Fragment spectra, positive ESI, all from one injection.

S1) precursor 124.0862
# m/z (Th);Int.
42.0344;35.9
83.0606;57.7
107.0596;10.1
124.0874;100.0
The ion is C6H10N3+.
Fragment ions: 42.0344 = C2H4N+; 83.0606 = C4H7N2+; 107.0596 = C6H7N2+; 124.0874 = C6H10N3+ (precursor)

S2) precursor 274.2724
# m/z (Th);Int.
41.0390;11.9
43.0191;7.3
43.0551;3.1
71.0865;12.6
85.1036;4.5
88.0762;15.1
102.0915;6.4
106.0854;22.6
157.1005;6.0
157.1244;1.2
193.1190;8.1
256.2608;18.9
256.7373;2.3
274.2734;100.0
The ion is C16H36NO2+.
Fragment ions: 41.0390 = C3H5+; 43.0191 = C2H3O+; 43.0551 = C3H7+; 71.0865 = C5H11+; 256.2608 = C16H34NO+; 274.2734 = C16H36NO2+ (precursor)

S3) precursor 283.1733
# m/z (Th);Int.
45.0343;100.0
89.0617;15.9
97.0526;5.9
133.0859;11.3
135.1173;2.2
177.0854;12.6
[M+H]+ of C12H26O7: Hexaethylene glycol, OCCOCCOCCOCCOCCOCCO. Likely class: Organooxygen compounds.
Ranked candidates for C12H26O7 [M+H]+: Hexaethylene glycol, OCCOCCOCCOCCOCCOCCO 0.96; none of these 0.04
Fragment ions: 45.0343 = C2H5O+; 133.0859 = C6H13O3+ from *CCOCCOCCO

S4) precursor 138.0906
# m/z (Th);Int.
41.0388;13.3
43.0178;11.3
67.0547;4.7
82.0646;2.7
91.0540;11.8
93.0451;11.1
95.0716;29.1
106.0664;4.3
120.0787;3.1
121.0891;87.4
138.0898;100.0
Ion C8H12NO+, likely [M+H]+ of C8H11NO; structure open.
Ranked candidates: 2,4,6-Trimethylpyridine 1-oxide, Cc1cc(C)[n+]([O-])c(C)c1 as [M+H]+ 0.25; 1-hydroxy-2,4,5-trimethylpyridin-1-ium, Cc1cc(C)[n+](O)cc1C as [M]+ 0.13; 1-hydroxy-2,3,6-trimethylpyridin-1-ium, Cc1ccc(C)[n+](O)c1C as [M]+ 0.09; 1-hydroxy-2,3,4-trimethylpyridin-1-ium, Cc1cc[n+](O)c(C)c1C as [M]+ 0.07; 2,3,5-trimethyl-1-oxidopyridin-1-ium, Cc1cc(C)c(C)[n+]([O-])c1 as [M+H]+ 0.04; none of these 0.42
Fragment ions: 41.0388 = C3H5+; 43.0178 = C2H3O+; 67.0547 = C5H7+; 91.0540 = C7H7+; 106.0664 = C7H8N+; 138.0898 = C8H12NO+ (precursor)

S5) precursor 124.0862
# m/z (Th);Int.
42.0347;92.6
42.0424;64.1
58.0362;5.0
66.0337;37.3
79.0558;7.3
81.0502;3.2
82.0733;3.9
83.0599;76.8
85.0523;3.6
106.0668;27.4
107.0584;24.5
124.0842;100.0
Not annotated.

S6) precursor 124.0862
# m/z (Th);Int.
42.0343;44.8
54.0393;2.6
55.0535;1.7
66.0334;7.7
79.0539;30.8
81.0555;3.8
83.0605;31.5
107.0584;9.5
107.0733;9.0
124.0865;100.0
The ion is C6H10N3+.
Fragment ions: 42.0343 = C2H4N+; 66.0334 = C4H4N+; 83.0605 = C4H7N2+; 124.0865 = C6H10N3+ (precursor)

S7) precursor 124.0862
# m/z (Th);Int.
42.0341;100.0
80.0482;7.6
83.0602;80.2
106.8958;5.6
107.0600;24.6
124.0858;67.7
The ion is C6H10N3+.
Fragment ions: 42.0341 = C2H4N+; 80.0482 = C5H6N+; 83.0602 = C4H7N2+; 107.0600 = C6H7N2+; 124.0858 = C6H10N3+ (precursor)

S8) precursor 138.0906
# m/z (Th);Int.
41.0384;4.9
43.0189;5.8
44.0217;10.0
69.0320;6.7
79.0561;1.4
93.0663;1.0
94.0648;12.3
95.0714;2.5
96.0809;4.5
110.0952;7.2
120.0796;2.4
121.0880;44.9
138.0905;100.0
Ion C8H12NO+, likely [M+H]+ of C8H11NO; structure open.
Ranked candidates: 2,4,6-Trimethylpyridine 1-oxide, Cc1cc(C)[n+]([O-])c(C)c1 as [M+H]+ 0.25; 1-hydroxy-2,4,5-trimethylpyridin-1-ium, Cc1cc(C)[n+](O)cc1C as [M]+ 0.13; 1-hydroxy-2,3,6-trimethylpyridin-1-ium, Cc1ccc(C)[n+](O)c1C as [M]+ 0.09; 1-hydroxy-2,3,4-trimethylpyridin-1-ium, Cc1cc[n+](O)c(C)c1C as [M]+ 0.07; 2,3,5-trimethyl-1-oxidopyridin-1-ium, Cc1cc(C)c(C)[n+]([O-])c1 as [M+H]+ 0.04; none of these 0.42
Fragment ions: 41.0384 = C3H5+; 43.0189 = C2H3O+; 69.0320 = C4H5O+; 94.0648 = C6H8N+; 96.0809 = C6H10N+; 110.0952 = C7H12N+; 120.0796 = C8H10N+; 138.0905 = C8H12NO+ (precursor)

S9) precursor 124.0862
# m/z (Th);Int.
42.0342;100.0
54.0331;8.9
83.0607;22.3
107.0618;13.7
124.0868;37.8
Ion C6H10N3+, likely [M+H]+ of C6H9N3; structure open.
Ranked candidates for C6H9N3 [M+H]+: 2,4,6-trimethyl-1,3,5-triazine, Cc1nc(C)nc(C)n1 0.15; Cyanomethine, Cc1cc(N)nc(C)n1 0.09; 2,5-dimethylpyrimidin-4-amine, Cc1ncc(C)c(N)n1 0.03; none of these 0.73
Fragment ions: 42.0342 = C2H4N+; 54.0331 = C3H4N+; 83.0607 = C4H7N2+; 107.0618 = C6H7N2+; 124.0868 = C6H10N3+ (precursor)

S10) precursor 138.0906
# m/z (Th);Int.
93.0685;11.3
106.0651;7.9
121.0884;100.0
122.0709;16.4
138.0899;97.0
Ion C8H12NO+, likely [M+H]+ of C8H11NO; structure open.
Fragment ions: 93.0685 = C7H9+; 106.0651 = C7H8N+; 138.0899 = C8H12NO+ (precursor)

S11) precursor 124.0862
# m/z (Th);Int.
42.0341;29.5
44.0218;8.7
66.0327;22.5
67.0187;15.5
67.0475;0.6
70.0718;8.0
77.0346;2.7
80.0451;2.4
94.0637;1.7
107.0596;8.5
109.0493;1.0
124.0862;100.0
Ion C6H10N3+, likely [M+H]+ of C6H9N3; structure open.
Ranked candidates for C6H9N3 [M+H]+: benzene-1,3,5-triamine, Nc1cc(N)cc(N)c1 0.19; 2-amino-4,6-dimethylpyrimidine, Cc1cc(C)nc(N)n1 0.10; benzene-1,2,4-triamine, Nc1ccc(N)c(N)c1 0.06; none of these 0.65
Fragment ions: 42.0341 = C2H4N+; 66.0327 = C4H4N+; 107.0596 = C6H7N2+; 124.0862 = C6H10N3+ (precursor)

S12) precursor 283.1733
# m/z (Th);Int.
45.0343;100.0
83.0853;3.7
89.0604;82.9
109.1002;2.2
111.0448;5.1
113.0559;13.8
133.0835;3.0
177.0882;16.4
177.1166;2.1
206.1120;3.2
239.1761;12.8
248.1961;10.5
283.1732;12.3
[M+H]+ of C12H26O7: Hexaethylene glycol, OCCOCCOCCOCCOCCOCCO.
Ranked candidates for C12H26O7 [M+H]+: Hexaethylene glycol, OCCOCCOCCOCCOCCOCCO 0.94; none of these 0.06
Fragment ions: 45.0343 = C2H5O+; 89.0604 = C4H9O2+ from *CCOCCO; 111.0448 = C6H7O2+; 283.1732 = C12H27O7+ (precursor)

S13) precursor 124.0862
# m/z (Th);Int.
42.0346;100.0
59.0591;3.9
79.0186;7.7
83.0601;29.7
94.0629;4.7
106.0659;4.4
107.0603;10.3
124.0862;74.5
The ion is C6H10N3+.
Fragment ions: 42.0346 = C2H4N+; 83.0601 = C4H7N2+; 107.0603 = C6H7N2+; 124.0862 = C6H10N3+ (precursor)

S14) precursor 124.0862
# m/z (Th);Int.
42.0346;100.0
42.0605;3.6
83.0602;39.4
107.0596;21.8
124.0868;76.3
The ion is C6H10N3+.
Fragment ions: 42.0346 = C2H4N+; 83.0602 = C4H7N2+; 107.0596 = C6H7N2+; 124.0868 = C6H10N3+ (precursor)

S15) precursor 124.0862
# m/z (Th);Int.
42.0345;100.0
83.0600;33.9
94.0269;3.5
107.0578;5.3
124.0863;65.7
The ion is C6H10N3+.
Fragment ions: 42.0345 = C2H4N+; 83.0600 = C4H7N2+; 124.0863 = C6H10N3+ (precursor)

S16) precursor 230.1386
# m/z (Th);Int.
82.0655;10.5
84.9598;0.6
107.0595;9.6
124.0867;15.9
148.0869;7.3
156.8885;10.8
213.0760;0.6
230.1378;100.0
The ion is C12H16N5+.
Fragment ions: 82.0655 = C5H8N+; 107.0595 = C6H7N2+; 124.0867 = C6H10N3+; 148.0869 = C8H10N3+; 230.1378 = C12H16N5+ (precursor)

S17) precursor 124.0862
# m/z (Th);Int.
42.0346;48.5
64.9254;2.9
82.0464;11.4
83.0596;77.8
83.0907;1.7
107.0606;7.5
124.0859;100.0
The ion is C6H10N3+.
Fragment ions: 42.0346 = C2H4N+; 83.0596 = C4H7N2+; 107.0606 = C6H7N2+; 124.0859 = C6H10N3+ (precursor)

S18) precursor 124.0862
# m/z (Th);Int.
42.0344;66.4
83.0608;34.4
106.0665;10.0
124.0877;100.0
The ion is C6H10N3+.
Fragment ions: 42.0344 = C2H4N+; 83.0608 = C4H7N2+; 124.0877 = C6H10N3+ (precursor)

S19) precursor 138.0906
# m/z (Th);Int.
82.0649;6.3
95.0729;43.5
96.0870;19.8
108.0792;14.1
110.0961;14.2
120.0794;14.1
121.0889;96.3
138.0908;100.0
Ion C8H12NO+, likely [M+H]+ of C8H11NO; structure open.
Ranked candidates: 2,4,6-Trimethylpyridine 1-oxide, Cc1cc(C)[n+]([O-])c(C)c1 as [M+H]+ 0.25; 1-hydroxy-2,4,5-trimethylpyridin-1-ium, Cc1cc(C)[n+](O)cc1C as [M]+ 0.13; 1-hydroxy-2,3,6-trimethylpyridin-1-ium, Cc1ccc(C)[n+](O)c1C as [M]+ 0.09; 1-hydroxy-2,3,4-trimethylpyridin-1-ium, Cc1cc[n+](O)c(C)c1C as [M]+ 0.07; 2,3,5-trimethyl-1-oxidopyridin-1-ium, Cc1cc(C)c(C)[n+]([O-])c1 as [M+H]+ 0.04; none of these 0.42
Fragment ions: 82.0649 = C5H8N+; 108.0792 = C7H10N+; 110.0961 = C7H12N+; 120.0794 = C8H10N+; 138.0908 = C8H12NO+ (precursor)

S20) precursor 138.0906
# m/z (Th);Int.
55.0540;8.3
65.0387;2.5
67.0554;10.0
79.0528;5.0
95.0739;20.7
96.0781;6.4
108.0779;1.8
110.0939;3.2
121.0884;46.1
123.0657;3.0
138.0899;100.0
The ion is C8H12NO+.
Ranked candidates: 2,4,6-Trimethylpyridine 1-oxide, Cc1cc(C)[n+]([O-])c(C)c1 as [M+H]+ 0.17; 1-hydroxy-3,4,5-trimethylpyridin-1-ium, Cc1c[n+](O)cc(C)c1C as [M]+ 0.09; 1-hydroxy-2,3,4-trimethylpyridin-1-ium, Cc1cc[n+](O)c(C)c1C as [M]+ 0.09; 1-hydroxy-2,3,6-trimethylpyridin-1-ium, Cc1ccc(C)[n+](O)c1C as [M]+ 0.08; 2,4,5-trimethyl-1-oxidopyridin-1-ium, Cc1cc(C)[n+]([O-])cc1C as [M+H]+ 0.04; none of these 0.53
Fragment ions: 55.0540 = C4H7+; 65.0387 = C5H5+; 67.0554 = C5H7+; 79.0528 = C6H7+; 138.0899 = C8H12NO+ (precursor)

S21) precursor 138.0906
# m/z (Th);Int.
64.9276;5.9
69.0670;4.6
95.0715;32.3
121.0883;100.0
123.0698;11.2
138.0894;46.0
The ion is C8H12NO+.
Ranked candidates for C8H12NO [M]+: 1-hydroxy-3,4,5-trimethylpyridin-1-ium, Cc1c[n+](O)cc(C)c1C 0.10; 1-hydroxy-2,4,6-trimethylpyridin-1-ium, Cc1cc(C)[n+](O)c(C)c1 0.07; CCc1ccc(C)[n+](O)c1 (in silico) 0.05; 1-hydroxy-2,3,6-trimethylpyridin-1-ium, Cc1ccc(C)[n+](O)c1C 0.04; 1-hydroxy-2,3,4-trimethylpyridin-1-ium, Cc1cc[n+](O)c(C)c1C 0.04; none of these 0.70

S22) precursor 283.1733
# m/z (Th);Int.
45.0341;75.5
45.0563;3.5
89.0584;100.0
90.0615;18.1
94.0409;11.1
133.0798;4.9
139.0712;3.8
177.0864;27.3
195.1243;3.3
[M+H]+ of C12H26O7: Hexaethylene glycol, OCCOCCOCCOCCOCCOCCO.
Ranked candidates for C12H26O7 [M+H]+: Hexaethylene glycol, OCCOCCOCCOCCOCCOCCO 0.93; none of these 0.07
Fragment ions: 45.0341 = C2H5O+; 89.0584 = C4H9O2+ from *CCOCCO

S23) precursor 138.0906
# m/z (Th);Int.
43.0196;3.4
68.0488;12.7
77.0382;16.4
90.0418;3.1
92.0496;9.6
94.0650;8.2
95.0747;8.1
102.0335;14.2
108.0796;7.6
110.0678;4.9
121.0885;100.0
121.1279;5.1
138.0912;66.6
Ion C8H12NO+, likely [M+H]+ of C8H11NO; structure open.
Fragment ions: 68.0488 = C4H6N+; 77.0382 = C6H5+; 92.0496 = C6H6N+; 94.0650 = C6H8N+; 108.0796 = C7H10N+; 138.0912 = C8H12NO+ (precursor)

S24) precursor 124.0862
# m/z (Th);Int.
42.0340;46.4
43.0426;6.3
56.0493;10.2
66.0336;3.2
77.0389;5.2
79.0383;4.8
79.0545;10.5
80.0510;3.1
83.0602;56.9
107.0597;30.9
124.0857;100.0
The ion is C6H10N3+.
Fragment ions: 42.0340 = C2H4N+; 56.0493 = C3H6N+; 66.0336 = C4H4N+; 80.0510 = C5H6N+; 83.0602 = C4H7N2+; 107.0597 = C6H7N2+; 124.0857 = C6H10N3+ (precursor)

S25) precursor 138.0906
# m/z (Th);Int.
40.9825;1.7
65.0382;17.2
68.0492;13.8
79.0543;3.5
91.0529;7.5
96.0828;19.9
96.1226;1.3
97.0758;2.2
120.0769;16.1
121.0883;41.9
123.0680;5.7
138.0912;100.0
The ion is C8H12NO+.
Ranked candidates for C8H12NO [M]+: 1-hydroxy-2,4,6-trimethylpyridin-1-ium, Cc1cc(C)[n+](O)c(C)c1 0.13; 1-hydroxy-2,3,6-trimethylpyridin-1-ium, Cc1ccc(C)[n+](O)c1C 0.10; 1-hydroxy-2,3,4-trimethylpyridin-1-ium, Cc1cc[n+](O)c(C)c1C 0.06; none of these 0.71
Fragment ions: 65.0382 = C5H5+; 68.0492 = C4H6N+; 79.0543 = C6H7+; 91.0529 = C7H7+; 138.0912 = C8H12NO+ (precursor)

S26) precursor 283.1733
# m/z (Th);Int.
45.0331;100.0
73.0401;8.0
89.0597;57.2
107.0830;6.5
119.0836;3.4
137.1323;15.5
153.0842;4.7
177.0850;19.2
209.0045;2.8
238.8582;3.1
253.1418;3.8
[M+H]+ of C12H26O7: Hexaethylene glycol, OCCOCCOCCOCCOCCOCCO.
Ranked candidates for C12H26O7 [M+H]+: Hexaethylene glycol, OCCOCCOCCOCCOCCOCCO 0.93; none of these 0.07
Fragment ions: 45.0331 = C2H5O+; 89.0597 = C4H9O2+ from *CCOCCO; 137.1323 = C10H17+

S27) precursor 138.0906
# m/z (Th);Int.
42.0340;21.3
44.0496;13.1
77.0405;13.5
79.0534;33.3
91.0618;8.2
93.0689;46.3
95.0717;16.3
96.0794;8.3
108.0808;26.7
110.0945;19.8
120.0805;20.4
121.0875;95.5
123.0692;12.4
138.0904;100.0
Ion C8H12NO+, likely [M+H]+ of C8H11NO; structure open.
Ranked candidates: 2,4,6-Trimethylpyridine 1-oxide, Cc1cc(C)[n+]([O-])c(C)c1 as [M+H]+ 0.25; 1-hydroxy-2,4,5-trimethylpyridin-1-ium, Cc1cc(C)[n+](O)cc1C as [M]+ 0.13; 1-hydroxy-2,3,6-trimethylpyridin-1-ium, Cc1ccc(C)[n+](O)c1C as [M]+ 0.09; 1-hydroxy-2,3,4-trimethylpyridin-1-ium, Cc1cc[n+](O)c(C)c1C as [M]+ 0.07; 2,3,5-trimethyl-1-oxidopyridin-1-ium, Cc1cc(C)c(C)[n+]([O-])c1 as [M+H]+ 0.04; none of these 0.42
Fragment ions: 42.0340 = C2H4N+; 44.0496 = C2H6N+; 79.0534 = C6H7+; 93.0689 = C7H9+; 96.0794 = C6H10N+; 108.0808 = C7H10N+; 120.0805 = C8H10N+; 138.0904 = C8H12NO+ (precursor)

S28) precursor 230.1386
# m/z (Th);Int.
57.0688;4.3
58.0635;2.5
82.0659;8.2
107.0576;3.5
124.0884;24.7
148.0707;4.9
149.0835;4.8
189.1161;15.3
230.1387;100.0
The ion is C12H16N5+. Likely class: Diazines.
Fragment ions: 57.0688 = C4H9+; 58.0635 = C3H8N+; 82.0659 = C5H8N+; 124.0884 = C6H10N3+; 149.0835 = C7H9N4+; 230.1387 = C12H16N5+ (precursor)

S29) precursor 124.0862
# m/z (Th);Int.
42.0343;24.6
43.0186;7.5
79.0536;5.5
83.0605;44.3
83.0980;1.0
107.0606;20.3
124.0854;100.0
The ion is C6H10N3+.
Fragment ions: 42.0343 = C2H4N+; 83.0605 = C4H7N2+; 107.0606 = C6H7N2+; 124.0854 = C6H10N3+ (precursor)

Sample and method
Sample origin: Homo sapiens
Acquired on: 6545 Q-TOF LC/MS
Data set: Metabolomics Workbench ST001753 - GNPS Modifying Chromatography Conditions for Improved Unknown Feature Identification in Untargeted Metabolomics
